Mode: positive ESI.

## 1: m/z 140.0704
56.966 / 53
67.055 / 127 = C5H7+ (loss of C2H3NO2)
74.979 / 50
79.056 / 42
80.050 / 68 = C5H6N+ (loss of C2H4O2)
94.066 / 624 = C6H8N+ (loss of CH2O2)
95.050 / 386 = C6H7O+ (loss of CH3NO)
96.045 / 48 = C5H6NO+ (loss of C2H4O)
98.060 / 198 = C5H8NO+ (loss of C2H2O)
112.040 / 59 = C5H6NO2+ (loss of C2H4)
112.076 / 250 = C6H10NO+ (loss of CO)
122.060 / 389 = C7H8NO+ (loss of H2O)
123.044 / 208 = C7H7O2+ (loss of NH3)
127.968 / 51
140.070 / 999 = C7H10NO2+ (precursor)
The ion is C7H10NO2+. Confidence 1.00. tR 0.2 min.

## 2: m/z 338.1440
67.055 / 27
69.034 / 22
81.034 / 42 = C5H5O+
85.029 / 32
95.049 / 55 = C6H7O+
97.029 / 63 = C5H5O2+
99.045 / 18
112.040 / 26
113.060 / 23
115.039 / 24
123.044 / 31
127.039 / 23
140.070 / 36
141.054 / 31
144.065 / 87 = C6H10NO3+
145.049 / 19
162.076 / 116 = C6H12NO4+
170.082 / 28
176.091 / 33
188.092 / 75 = C8H14NO4+
200.091 / 27
242.102 / 35
260.112 / 19
266.101 / 25
284.112 / 55 = C13H18NO6+ (loss of 3 H2O)
302.123 / 209 = C13H20NO7+ (loss of 2 H2O)
320.133 / 999 = C13H22NO8+ (loss of H2O)
338.144 / 563 = C13H24NO9+ (precursor)
C13H24NO9+; most likely C13H23NO9 as [M+H]+. No structure assigned. Class: Organooxygen compounds. Confidence 0.82. tR 0.3 min.
Candidates for C13H23NO9 [M+H]+, with the chance of each: O=CC(NC1C=C(CO)C(O)C(O)C1O)C(O)C(O)C(O)CO, p=9% | OCC1=CC(NC2C(O)C(O)COC2(O)CO)C(O)C(O)C1O, p=4% | OCC1=CC(NC2OC(CO)C(O)C(O)C2O)C(O)C(O)C1O (in silico), p=4% | OCC1=CC(NCC2OC(O)C(O)C(O)C2O)C(O)C(O)C1O (in silico), p=3% | none of these, p=80%

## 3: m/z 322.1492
69.034 / 33
84.045 / 133 = C4H6NO+
90.948 / 77
97.029 / 54 = C5H5O2+
98.060 / 50 = C5H8NO+
124.076 / 38
125.060 / 88 = C7H9O2+
130.050 / 233 = C5H8NO3+
142.086 / 114 = C7H12NO2+
151.977 / 103
154.086 / 37
160.075 / 209 = C10H10NO+
160.097 / 37
172.097 / 43 = C8H14NO3+
177.955 / 48
177.992 / 52
200.092 / 47 = C9H14NO4+
203.971 / 70
205.950 / 56
231.966 / 71
238.107 / 38
242.102 / 82 = C11H16NO5+ (loss of C2H8O3)
260.112 / 221 = C11H18NO6+ (loss of C2H6O2)
268.117 / 106 = C13H18NO5+ (loss of 3 H2O)
277.972 / 76
286.128 / 536 = C13H20NO6+ (loss of 2 H2O)
304.139 / 999 = C13H22NO7+ (loss of H2O)
322.149 / 810 = C13H24NO8+ (precursor)
Ion formula probably C13H24NO8+. Confidence 0.70. tR 0.3 min.

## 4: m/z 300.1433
59.082 / 21
85.029 / 22
90.112 / 21
93.070 / 38
121.065 / 999 = C8H9O+
144.065 / 36
150.091 / 118 = C9H12NO+
162.076 / 60 = C6H12NO4+
181.125 / 23
193.032 / 64
257.923 / 29
264.123 / 70 = C14H18NO4+ (loss of 2 H2O)
282.133 / 813 = C14H20NO5+ (loss of H2O)
300.144 / 165 = C14H22NO6+ (precursor)
C14H22NO6+; most likely C14H21NO6 as [M+H]+. No structure assigned. Confidence 0.98. tR 0.4 min.
Candidates for C14H21NO6 [M+H]+, with the chance of each: Oc1ccc(CCNCC2(O)OCC(O)C(O)C2O)cc1 (in silico), p=6% | OCC1OC(O)(CNCCc2ccc(O)cc2)C(O)C1O (in silico), p=5% | none of these, p=89%

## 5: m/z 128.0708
55.055 / 14 = C4H7+ (loss of C2H3NO2)
56.050 / 26 = C3H6N+ (loss of C3H4O2)
56.966 / 26
67.042 / 7
68.983 / 8
69.034 / 10
72.081 / 21 = C4H10N+ (loss of C2O2)
80.050 / 15
82.037 / 18
82.066 / 382 = C5H8N+ (loss of CH2O2)
83.050 / 9 = C5H7O+ (loss of CH3NO)
83.086 / 24
84.045 / 670 = C4H6NO+ (loss of C2H4O)
84.081 / 9
85.029 / 11 = C4H5O2+ (loss of C2H5N)
86.061 / 8 = C4H8NO+ (loss of C2H2O)
86.956 / 8
91.005 / 8
100.024 / 12
100.076 / 238 = C5H10NO+ (loss of CO)
105.004 / 14
110.032 / 53
110.060 / 189 = C6H8NO+ (loss of H2O)
118.035 / 10
128.071 / 999 = C6H10NO2+ (precursor)
Level 3: related to the [M+H-H2O]+ ion of 5-aminopentanoate, NCCCCC(=O)O, with +CO (+27.9949 Da). (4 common, 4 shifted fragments) That gives C6H10NO2+. The formula is firmer than the structure. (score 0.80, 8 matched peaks). tR 0.5 min.

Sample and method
Organism: Solanum tuberosum
MS platform: Orbitrap
Sample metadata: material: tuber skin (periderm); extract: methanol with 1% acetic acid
